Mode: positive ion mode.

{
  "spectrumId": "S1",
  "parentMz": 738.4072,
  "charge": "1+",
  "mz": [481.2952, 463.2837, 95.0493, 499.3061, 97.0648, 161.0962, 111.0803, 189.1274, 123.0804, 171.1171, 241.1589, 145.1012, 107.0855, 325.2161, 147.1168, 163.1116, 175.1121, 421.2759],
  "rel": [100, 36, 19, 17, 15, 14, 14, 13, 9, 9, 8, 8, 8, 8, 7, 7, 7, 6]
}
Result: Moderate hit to Cucurbitacin B 2-O-beta-D-glucoside, CC(=O)OC(C)(C)C=CC(=O)C(C)(O)C1C(O)CC2(C)C3CC=C4C(CC(OC5OC(CO)C(O)C(O)C5O)C(=O)C4(C)C)C3(C)C(=O)CC12C; C38H56O13 as [M+NH4]+. The formula is firmer than the structure. Belongs to Steroids and steroid derivatives. Observed at 3.6 min.
Fragment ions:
481.2952: C30H41O5+
421.2759: C28H37O3+
325.2161: C22H29O2+
241.1589: C17H21O+
189.1274: C13H17O+
175.1121: C12H15O+
171.1171: C13H15+
163.1116: C11H15O+
161.0962: C11H13O+
147.1168: C11H15+
145.1012: C11H13+
123.0804: C8H11O+
111.0803: C7H11O+
107.0855: C8H11+
97.0648: C6H9O+
95.0493: C6H7O+

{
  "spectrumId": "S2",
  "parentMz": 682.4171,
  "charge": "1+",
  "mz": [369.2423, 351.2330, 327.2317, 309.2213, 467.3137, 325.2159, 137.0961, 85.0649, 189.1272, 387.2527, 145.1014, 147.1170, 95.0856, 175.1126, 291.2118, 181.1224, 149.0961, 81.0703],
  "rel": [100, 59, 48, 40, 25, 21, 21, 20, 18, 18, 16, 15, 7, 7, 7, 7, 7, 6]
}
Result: Ion C36H60NO11+, likely [M+NH4]+ of C36H56O11; structure open. Likely class: Steroids and steroid derivatives. Observed at 3.6 min.
Fragment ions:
387.2527: C24H35O4+
369.2423: C24H33O3+
351.2330: C24H31O2+
327.2317: C22H31O2+
325.2159: C22H29O2+
309.2213: C22H29O+
291.2118: C22H27+
189.1272: C13H17O+
181.1224: C11H17O2+
175.1126: C12H15O+
149.0961: C10H13O+
147.1170: C11H15+
145.1014: C11H13+
137.0961: C9H13O+
95.0856: C7H11+
85.0649: C5H9O+
81.0703: C6H9+

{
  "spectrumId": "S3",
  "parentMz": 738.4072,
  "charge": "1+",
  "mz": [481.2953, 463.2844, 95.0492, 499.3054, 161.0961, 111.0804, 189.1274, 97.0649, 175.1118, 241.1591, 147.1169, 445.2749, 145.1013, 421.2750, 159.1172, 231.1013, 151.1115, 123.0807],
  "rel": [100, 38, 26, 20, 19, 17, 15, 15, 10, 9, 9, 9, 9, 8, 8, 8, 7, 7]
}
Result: C38H56O13, [M+NH4]+: Cucurbitacin B 2-O-beta-D-glucoside or an isomer (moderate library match). CC(=O)OC(C)(C)C=CC(=O)C(C)(O)C1C(O)CC2(C)C3CC=C4C(CC(OC5OC(CO)C(O)C(O)C5O)C(=O)C4(C)C)C3(C)C(=O)CC12C. Belongs to Lipids and lipid-like molecules / Steroids and steroid derivatives. Observed at 3.7 min.
Fragment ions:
481.2953: C30H41O5+
421.2750: C28H37O3+
241.1591: C17H21O+
231.1013: C14H15O3+
189.1274: C13H17O+
175.1118: C12H15O+
161.0961: C11H13O+
159.1172: C12H15+
151.1115: C10H15O+
147.1169: C11H15+
145.1013: C11H13+
123.0807: C8H11O+
111.0804: C7H11O+
97.0649: C6H9O+
95.0492: C6H7O+

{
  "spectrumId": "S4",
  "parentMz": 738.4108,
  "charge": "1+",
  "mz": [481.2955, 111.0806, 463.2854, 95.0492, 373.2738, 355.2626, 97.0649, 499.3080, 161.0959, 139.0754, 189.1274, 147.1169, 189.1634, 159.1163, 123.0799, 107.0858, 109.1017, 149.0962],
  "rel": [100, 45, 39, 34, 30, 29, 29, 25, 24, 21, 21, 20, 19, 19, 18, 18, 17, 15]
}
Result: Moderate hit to Cucurbitacin B 2-O-beta-D-glucoside, CC(=O)OC(C)(C)C=CC(=O)C(C)(O)C1C(O)CC2(C)C3CC=C4C(CC(OC5OC(CO)C(O)C(O)C5O)C(=O)C4(C)C)C3(C)C(=O)CC12C; C38H56O13 as [M+NH4]+. The formula is firmer than the structure. Observed at 3.8 min.
Fragment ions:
481.2955: C30H41O5+
189.1274: C13H17O+
161.0959: C11H13O+
159.1163: C12H15+
149.0962: C10H13O+
147.1169: C11H15+
139.0754: C8H11O2+
123.0799: C8H11O+
111.0806: C7H11O+
109.1017: C8H13+
107.0858: C8H11+
97.0649: C6H9O+
95.0492: C6H7O+

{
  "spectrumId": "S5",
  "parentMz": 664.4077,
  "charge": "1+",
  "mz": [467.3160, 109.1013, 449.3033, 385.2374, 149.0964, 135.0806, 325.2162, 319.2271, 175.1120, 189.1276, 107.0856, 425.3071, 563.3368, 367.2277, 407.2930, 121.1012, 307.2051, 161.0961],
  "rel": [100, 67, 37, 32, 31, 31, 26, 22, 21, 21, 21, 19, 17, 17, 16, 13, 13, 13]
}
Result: Ion C36H58NO10+, likely [M+NH4]+ of C36H54O10; structure open. Observed at 3.9 min.
Fragment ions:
563.3368: C35H47O6+
467.3160: C30H43O4+
425.3071: C28H41O3+
407.2930: C28H39O2+
385.2374: C24H33O4+
367.2277: C24H31O3+
325.2162: C22H29O2+
319.2271: C20H31O3+
307.2051: C22H27O+
189.1276: C13H17O+
175.1120: C12H15O+
161.0961: C11H13O+
149.0964: C10H13O+
135.0806: C9H11O+
121.1012: C9H13+
109.1013: C8H13+
107.0856: C8H11+
Structure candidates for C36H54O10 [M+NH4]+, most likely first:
CC(C)=CC1CC(C)(O)C2C(CC3(C)C4CC=C5C(CC(OC6OC(CO)C(O)C(O)C6O)C(=O)C5(C)C)C4(C)C(=O)CC23C)O1 (in silico), p=0.12
not listed, p=0.88

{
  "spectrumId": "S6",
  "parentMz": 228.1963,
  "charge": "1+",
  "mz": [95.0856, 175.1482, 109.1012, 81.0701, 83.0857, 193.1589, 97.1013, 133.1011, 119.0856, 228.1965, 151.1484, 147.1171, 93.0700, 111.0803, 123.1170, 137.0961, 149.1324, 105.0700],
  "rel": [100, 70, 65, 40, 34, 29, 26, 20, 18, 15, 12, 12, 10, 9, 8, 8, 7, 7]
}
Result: Composition C13H26NO2+; not identified further. Observed at 3.9 min.
Fragment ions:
228.1965: C13H26NO2+ precursor
193.1589: C13H21O+ (loss of H2O + NH3)
175.1482: C13H19+ (loss of 2 H2O + NH3)
151.1484: C11H19+ (loss of C2H7NO2)
149.1324: C11H17+ (loss of C2H9NO2)
147.1171: C11H15+ (loss of C2H11NO2)
133.1011: C10H13+ (loss of C3H13NO2)
123.1170: C9H15+
119.0856: C9H11+
111.0803: C7H11O+
109.1012: C8H13+
105.0700: C8H9+
97.1013: C7H13+
95.0856: C7H11+
93.0700: C7H9+
83.0857: C6H11+
81.0701: C6H9+

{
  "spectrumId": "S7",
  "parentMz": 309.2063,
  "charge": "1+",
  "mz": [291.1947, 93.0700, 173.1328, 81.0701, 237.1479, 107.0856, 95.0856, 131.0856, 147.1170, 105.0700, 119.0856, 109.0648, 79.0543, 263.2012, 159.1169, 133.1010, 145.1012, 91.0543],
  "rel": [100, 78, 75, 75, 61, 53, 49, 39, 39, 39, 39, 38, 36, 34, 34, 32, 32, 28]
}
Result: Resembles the [M+H-2H2O]+ spectrum of FA 18:2;O3 (m/z 293.2111); the precursor differs by +O. Ion formula C18H29O4+. The scaffold is a hypothesis. Observed at 3.9 min.
Fragment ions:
291.1947: C18H27O3+ (loss of H2O)
263.2012: C17H27O2+ (loss of CH2O2)
173.1328: C13H17+
159.1169: C12H15+
147.1170: C11H15+
145.1012: C11H13+
133.1010: C10H13+
131.0856: C10H11+
119.0856: C9H11+
109.0648: C7H9O+
107.0856: C8H11+
105.0700: C8H9+
95.0856: C7H11+
93.0700: C7H9+
91.0543: C7H7+
81.0701: C6H9+
79.0543: C6H7+

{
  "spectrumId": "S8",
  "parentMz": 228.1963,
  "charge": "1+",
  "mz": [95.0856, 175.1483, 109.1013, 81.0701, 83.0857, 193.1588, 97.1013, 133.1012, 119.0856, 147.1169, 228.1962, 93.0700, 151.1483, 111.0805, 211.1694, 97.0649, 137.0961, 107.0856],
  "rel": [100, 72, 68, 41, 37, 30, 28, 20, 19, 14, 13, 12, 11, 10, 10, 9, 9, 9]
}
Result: Composition C13H26NO2+; not identified further. Likely class: Fatty Acyls. Observed at 4.0 min.
Fragment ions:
228.1962: C13H26NO2+ precursor
211.1694: C13H23O2+ (loss of NH3)
193.1588: C13H21O+ (loss of H2O + NH3)
175.1483: C13H19+ (loss of 2 H2O + NH3)
151.1483: C11H19+ (loss of C2H7NO2)
147.1169: C11H15+ (loss of C2H11NO2)
133.1012: C10H13+ (loss of C3H13NO2)
119.0856: C9H11+
111.0805: C7H11O+
109.1013: C8H13+
107.0856: C8H11+
97.1013: C7H13+
97.0649: C6H9O+
95.0856: C7H11+
93.0700: C7H9+
83.0857: C6H11+
81.0701: C6H9+

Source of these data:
Species: Cucumis melo and Pseudomonas chlororaphis
Instrument: Q Exactive
Preparation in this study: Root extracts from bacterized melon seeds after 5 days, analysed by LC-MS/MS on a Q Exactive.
Strain: 3610
Setting: root position: mitad
Material: seed root
Time: 5 days
Project: Bacterized roots 3
Accession: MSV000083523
